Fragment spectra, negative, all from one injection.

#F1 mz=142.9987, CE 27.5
data = [(142.9986,100,"precursor"),(71.0138,78,"C3H3O2- (C2O3 lost)"),(124.9881,48),(112.9881,28,"C4HO4- (CH2O lost)"),(111.0089,25),(85.0295,21),(59.0138,19,"C2H3O2- (C3O3 lost)"),(96.9930,17,"C4HO3- (CH2O2 lost)"),(53.0032,16,"C3HO- (C2H2O4 lost)"),(125.0242,14),(140.9827,13),(83.0138,12),(87.0086,12,"C3H3O3- (C2O2 lost)"),(99.0451,11),(67.0188,11),(102.0560,8),(97.0293,7),(69.0345,7),(115.0398,6),(115.0039,5,"C4H3O4- (CO lost)"),(55.0187,5,"C3H3O- (C2O4 lost)"),(68.9981,5,"C3HO2- (C2H2O3 lost)"),(57.0344,4),(81.0343,4),(72.9930,4,"C2HO3- (C3H2O2 lost)"),(100.0772,4),(109.8668,3)]
Identity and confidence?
Composition C5H3O5-; not identified further. (p = 1.00).

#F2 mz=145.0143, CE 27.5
data = [(101.0245,100,"C4H5O3- (CO2 lost)"),(71.0138,39,"C3H3O2- (C2H2O3 lost)"),(145.0145,32,"precursor"),(115.0035,30,"C4H3O4- (CH2O lost)"),(57.0343,24,"C3H5O- (C2O4 lost)"),(127.0511,21),(102.0560,19),(73.0293,19,"C3H5O2- (C2O3 lost)"),(87.0086,18,"C3H3O3- (C2H2O2 lost)"),(59.0137,13,"C2H3O2- (C3H2O3 lost)"),(71.0501,12),(128.0354,11),(127.0037,11,"C5H3O4- (H2O lost)"),(74.0244,10),(84.0454,10),(99.0086,8,"C4H3O3- (CH2O2 lost)"),(83.0136,7,"C4H3O2- (CH2O3 lost)"),(109.0406,7),(83.0785,6)]
What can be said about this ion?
Composition C5H5O5-; not identified further. (p = 1.00).

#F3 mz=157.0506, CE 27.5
data = [(113.0609,100,"C6H9O2- (CO2 lost)"),(157.0506,10,"precursor"),(59.0138,7,"C2H3O2- (C5H6O2 lost)"),(71.0502,5,"C4H7O- (C3H2O3 lost)"),(127.0037,3),(84.9931,2)]
Best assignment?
Likely formula C7H10O4 ([M-H]-, ion C7H9O4-). (p = 0.98).
Possible structures for C7H10O4 [M-H]- (probability): 2-ethylpent-2-enedioic acid, CCC(=CCC(=O)O)C(=O)O (0.08); hept-2-enedioic acid, O=C(O)C=CCCCC(=O)O (0.06); not listed (0.86)

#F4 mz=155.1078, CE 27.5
data = [(155.1078,100,"precursor"),(73.0296,5,"C3H5O2- (C6H10 lost)"),(137.0973,4,"C9H13O- (H2O lost)"),(85.0295,1,"C4H5O2- (C5H10 lost)"),(83.0139,1,"C4H3O2- (C5H12 lost)"),(114.0558,1),(140.0114,1),(55.0185,1,"C3H3O- (C6H12O lost)"),(111.0450,1,"C6H7O2- (C3H8 lost)"),(59.0137,1,"C2H3O2- (C7H12 lost)"),(84.8780,1),(111.0812,1,"C7H11O- (C2H4O lost)")]
Which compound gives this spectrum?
Composition C9H15O2-; not identified further. Class: Fatty Acyls. (p = 1.00).

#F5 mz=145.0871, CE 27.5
data = [(99.0815,100,"C6H11O- (CH2O2 lost)"),(145.0870,51,"precursor"),(100.0851,3)]
What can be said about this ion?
Composition C7H13O3-; not identified further. (p = 1.00).

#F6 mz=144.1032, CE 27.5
data = [(144.1031,100,"precursor"),(102.0561,14,"C4H8NO2- (C3H6 lost)"),(101.0245,11),(100.0770,10,"C5H10NO- (C2H4O lost)"),(71.0139,9,"C3H3O2- (C4H11N lost)"),(115.0037,7),(71.0502,6,"C4H7O- (C3H7NO lost)"),(87.0088,6),(115.0401,5),(58.0297,5,"C2H4NO- (C5H10O lost)"),(73.0295,5,"C3H5O2- (C4H9N lost)"),(83.0503,4,"C5H7O- (C2H7NO lost)"),(72.9932,4),(59.0138,3,"C2H3O2- (C5H11N lost)"),(99.0090,3),(83.0138,3),(127.0038,3),(57.0343,3,"C3H5O- (C4H9NO lost)"),(126.0559,2),(127.0510,2),(101.0609,2,"C5H9O2- (C2H5N lost)"),(125.9914,2),(85.0292,2,"C4H5O2- (C3H9N lost)"),(101.0300,2),(55.9322,2)]
Which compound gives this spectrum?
Composition C7H14NO2-; not identified further. (p = 0.92).

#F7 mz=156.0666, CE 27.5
data = [(70.0298,100,"C3H4NO- (C4H6O2 lost)"),(112.0769,44,"C6H10NO- (CO2 lost)"),(114.0561,28,"C5H8NO2- (C2H2O lost)"),(138.0560,21,"C7H8NO2- (H2O lost)"),(156.0666,17,"precursor"),(68.0141,14,"C3H2NO- (C4H8O2 lost)"),(59.0138,9,"C2H3O2- (C5H7NO lost)"),(94.0298,7,"C5H4NO- (C2H6O2 lost)"),(57.0344,3),(96.9600,3),(113.0611,2),(127.0035,2),(83.0503,2),(99.0089,2)]
Annotation?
Likely formula C7H11NO3 ([M-H]-, ion C7H10NO3-). (p = 0.98).
Possible structures for C7H11NO3 [M-H]- (probability): 4-(prop-2-enoylamino)butanoic acid, C=CC(=O)NCCCC(=O)O (0.16); 2,5-dimethyl-1,4-oxazepane-3,7-dione, CC1CC(=O)OC(C)C(=O)N1 (0.07); 4-(4-oxoazetidin-2-yl)butanoic acid, O=C(O)CCCC1CC(=O)N1 (0.03); not listed (0.74)

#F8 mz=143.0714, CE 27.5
data = [(99.0816,100,"C6H11O- (CO2 lost)"),(71.0137,58,"C3H3O2- (C4H8O lost)"),(143.0715,48,"precursor"),(85.0295,38,"C4H5O2- (C3H6O lost)"),(125.0609,34,"C7H9O2- (H2O lost)"),(97.0660,27,"C6H9O- (CH2O2 lost)"),(83.0502,19,"C5H7O- (C2H4O2 lost)"),(99.0451,19,"C5H7O2- (C2H4O lost)"),(125.0246,18),(69.0345,17,"C4H5O- (C3H6O2 lost)"),(57.0344,14,"C3H5O- (C4H6O2 lost)"),(71.0501,12,"C4H7O- (C3H4O2 lost)"),(81.0347,12,"C5H5O- (C2H6O2 lost)"),(97.0296,10,"C5H5O2- (C2H6O lost)"),(113.0245,10,"C5H5O3- (C2H6 lost)"),(59.0137,10,"C2H3O2- (C5H8O lost)"),(73.0295,7,"C3H5O2- (C4H6O lost)"),(87.0450,7,"C4H7O2- (C3H4O lost)"),(61.9883,6),(87.0091,5,"C3H3O3- (C4H8 lost)"),(99.0088,5,"C4H3O3- (C3H8 lost)"),(83.9285,4),(126.0272,4),(72.9934,4),(95.0134,4),(124.9883,3)]
Which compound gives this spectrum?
Composition C7H11O3-; not identified further. (p = 1.00).

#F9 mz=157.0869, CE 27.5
data = [(157.0868,100,"precursor"),(127.0764,37,"C7H11O2- (CH2O lost)"),(139.0764,25,"C8H11O2- (H2O lost)"),(59.0137,19,"C2H3O2- (C6H10O lost)"),(71.0138,12,"C3H3O2- (C5H10O lost)"),(84.9931,8,"C3HO3- (C5H12 lost)"),(109.0658,7,"C7H9O- (CH4O2 lost)"),(127.0036,6),(111.0816,5,"C7H11O- (CH2O2 lost)"),(113.0973,3,"C7H13O- (CO2 lost)"),(69.0345,2,"C4H5O- (C4H8O2 lost)"),(99.0086,2,"C4H3O3- (C4H10 lost)"),(113.0609,2,"C6H9O2- (C2H4O lost)"),(115.0040,2),(57.0342,2,"C3H5O- (C5H8O2 lost)"),(67.0554,2,"C5H7- (C3H6O3 lost)"),(83.0502,2,"C5H7O- (C3H6O2 lost)"),(85.0296,1,"C4H5O2- (C4H8O lost)"),(121.0657,1,"C8H9O- (2 H2O lost)"),(95.0499,1),(128.9830,1),(68.9981,1),(112.9222,1)]
What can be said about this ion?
Composition C8H13O3-; not identified further. (p = 1.00).

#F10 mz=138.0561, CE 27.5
data = [(138.0560,100,"precursor"),(123.0326,78,"C6H5NO2-•"),(111.0087,9),(94.0379,7),(108.0217,6),(95.0502,4,"C6H7O- (HNCO lost)"),(124.0358,3),(93.0345,2),(83.0139,2),(94.0297,2),(67.0188,2)]
Annotation?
Composition C7H8NO2-; not identified further. (p = 1.00).

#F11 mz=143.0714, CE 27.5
data = [(125.0608,100,"C7H9O2- (H2O lost)"),(72.9930,55,"C2HO3- (C5H10 lost)"),(97.0659,49,"C6H9O- (CH2O2 lost)"),(143.0713,36,"precursor"),(71.0138,23,"C3H3O2- (C4H8O lost)"),(85.0295,15,"C4H5O2- (C3H6O lost)"),(125.0245,7),(57.0344,6,"C3H5O- (C4H6O2 lost)"),(69.0346,5,"C4H5O- (C3H6O2 lost)"),(87.0087,5,"C3H3O3- (C4H8 lost)"),(87.0452,4,"C4H7O2- (C3H4O lost)"),(71.0502,4,"C4H7O- (C3H4O2 lost)"),(97.0293,4),(99.0452,3),(113.0242,3),(126.0639,3),(81.0344,3),(61.9883,3),(59.0137,3),(99.0815,2),(84.0218,2),(73.0293,2),(55.0187,2)]
Annotation?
Composition C7H11O3-; not identified further. (p = 1.00).

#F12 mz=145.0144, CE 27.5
data = [(101.0244,100,"C4H5O3- (CO2 lost)"),(57.0344,19,"C3H5O- (C2O4 lost)"),(59.0136,17,"C2H3O2- (C3H2O3 lost)"),(71.0137,17,"C3H3O2- (C2H2O3 lost)"),(127.0039,15,"C5H3O4- (H2O lost)"),(87.0086,15,"C3H3O3- (C2H2O2 lost)"),(73.0294,13,"C3H5O2- (C2O3 lost)"),(145.0137,12,"precursor"),(82.8909,11),(58.9900,10)]
What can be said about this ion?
Composition C5H5O5-; not identified further. (p = 1.00).

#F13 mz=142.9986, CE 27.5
data = [(142.9986,100,"precursor"),(71.0138,89,"C3H3O2- (C2O3 lost)"),(124.9880,49),(59.0138,35,"C2H3O2- (C3O3 lost)"),(112.9882,27,"C4HO4- (CH2O lost)"),(85.0293,21),(83.0140,20),(87.0088,17,"C3H3O3- (C2O2 lost)"),(96.9930,17,"C4HO3- (CH2O2 lost)"),(53.0031,13,"C3HO- (C2H2O4 lost)"),(125.0244,13),(115.0034,12,"C4H3O4- (CO lost)"),(140.9832,11),(69.0344,10),(97.0296,9),(57.0344,8),(99.0090,6,"C4H3O3- (CO2 lost)"),(55.0187,5,"C3H3O- (C2O4 lost)"),(68.9981,5,"C3HO2- (C2H2O3 lost)"),(81.0348,5),(106.8897,4),(99.0447,4),(87.0448,4)]
What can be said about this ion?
Composition C5H3O5-; not identified further. (p = 0.99).

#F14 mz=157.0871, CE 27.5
data = [(111.0816,100,"C7H11O- (CH2O2 lost)"),(157.0870,73,"precursor"),(59.0138,6,"C2H3O2- (C6H10O lost)"),(57.0346,5,"C3H5O- (C5H8O2 lost)"),(139.0765,4,"C8H11O2- (H2O lost)"),(84.9932,4),(112.0851,2),(127.0038,2)]
What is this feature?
Composition C8H13O3-; not identified further. (p = 1.00).

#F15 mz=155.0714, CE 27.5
data = [(155.0714,100,"precursor"),(111.0816,45,"C7H11O- (CO2 lost)"),(57.0345,33,"C3H5O- (C5H6O2 lost)"),(83.0138,33,"C4H3O2- (C4H8O lost)"),(59.0138,24,"C2H3O2- (C6H8O lost)"),(140.0114,23),(95.0139,19,"C5H3O2- (C3H8O lost)"),(114.0560,17),(85.0294,16,"C4H5O2- (C4H6O lost)"),(83.0502,15,"C5H7O- (C3H4O2 lost)"),(55.0187,15,"C3H3O- (C5H8O2 lost)"),(113.0243,14,"C5H5O3- (C3H6 lost)"),(111.0453,13,"C6H7O2- (C2H4O lost)"),(111.0086,12,"C5H3O3- (C3H8 lost)"),(69.0345,11,"C4H5O- (C4H6O2 lost)"),(99.0453,10,"C5H7O2- (C3H4O lost)"),(127.0033,9),(71.0139,9,"C3H3O2- (C5H8O lost)"),(109.0294,9,"C6H5O2- (C2H6O lost)"),(109.0658,8,"C7H9O- (CH2O2 lost)"),(137.0244,8),(95.0506,7,"C6H7O- (C2H4O2 lost)"),(84.0090,7),(107.0501,7,"C7H7O- (CH4O2 lost)"),(127.0400,7,"C6H7O3- (C2H4 lost)"),(93.0348,6,"C6H5O- (C2H6O2 lost)"),(112.0044,6),(125.0239,6,"C6H5O3- (C2H6 lost)"),(58.0059,6),(68.9981,5,"C3HO2- (C5H10O lost)"),(97.0293,5,"C5H5O2- (C3H6O lost)"),(67.0188,5,"C4H3O- (C4H8O2 lost)"),(84.0215,5),(81.0345,5,"C5H5O- (C3H6O2 lost)"),(84.0456,5),(137.8885,5)]
Best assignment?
Composition C8H11O3-; not identified further. (p = 1.00).

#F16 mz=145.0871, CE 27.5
data = [(99.0816,100,"C6H11O- (CH2O2 lost)"),(145.0871,58,"precursor"),(100.0849,4)]
What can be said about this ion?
Composition C7H13O3-; not identified further. (p = 1.00).

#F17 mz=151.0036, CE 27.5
data = [(123.0088,100),(136.0166,70),(95.0139,55,"C5H3O2- (C2O2 lost)"),(107.0139,53),(125.0245,49),(81.0345,20),(151.0038,19,"precursor"),(123.0451,18),(67.0189,17,"C4H3O- (C3O3 lost)"),(108.0221,13),(66.0349,12),(69.0346,10),(79.0189,7,"C5H3O- (C2O3 lost)"),(71.0139,7),(97.0295,5),(107.0503,5),(101.0244,4),(122.0373,4),(89.0246,3),(59.0137,3),(68.9980,3),(121.0298,3),(124.0120,2)]
Which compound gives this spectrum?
Likely formula C7H4O4 ([M-H]-, ion C7H3O4-). (p = 0.95).
Possible structures for C7H4O4 [M-H]- (probability): 2,5-dihydroxy-7-oxabicyclo[4.2.0]octa-1,3,5-trien-8-one, O=C1Oc2c(O)ccc(O)c21 (0.06); 2,3-dihydroxy-7-oxabicyclo[4.2.0]octa-1(6),2,4-trien-8-one, O=C1Oc2ccc(O)c(O)c21 (0.04); not listed (0.90)

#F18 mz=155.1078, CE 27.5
data = [(155.1077,100,"precursor"),(83.0138,2,"C4H3O2- (C5H12 lost)"),(140.0112,1),(59.0138,1,"C2H3O2- (C7H12 lost)"),(111.0450,1,"C6H7O2- (C3H8 lost)"),(111.0817,1,"C7H11O- (C2H4O lost)"),(137.0973,1,"C9H13O- (H2O lost)"),(96.9603,1),(114.0560,1),(83.0505,1,"C5H7O- (C4H8O lost)"),(111.0087,1),(55.0185,1,"C3H3O- (C6H12O lost)"),(85.0296,1,"C4H5O2- (C5H10 lost)"),(127.0039,1)]
What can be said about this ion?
Composition C9H15O2-; not identified further. (p = 1.00).

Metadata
Species named by the depositors: Boehmeria nivea
Acquired on: Q Exactive
Study: Reference metabolome of Boehmeria nivea, several tissues, redundant spectra removed
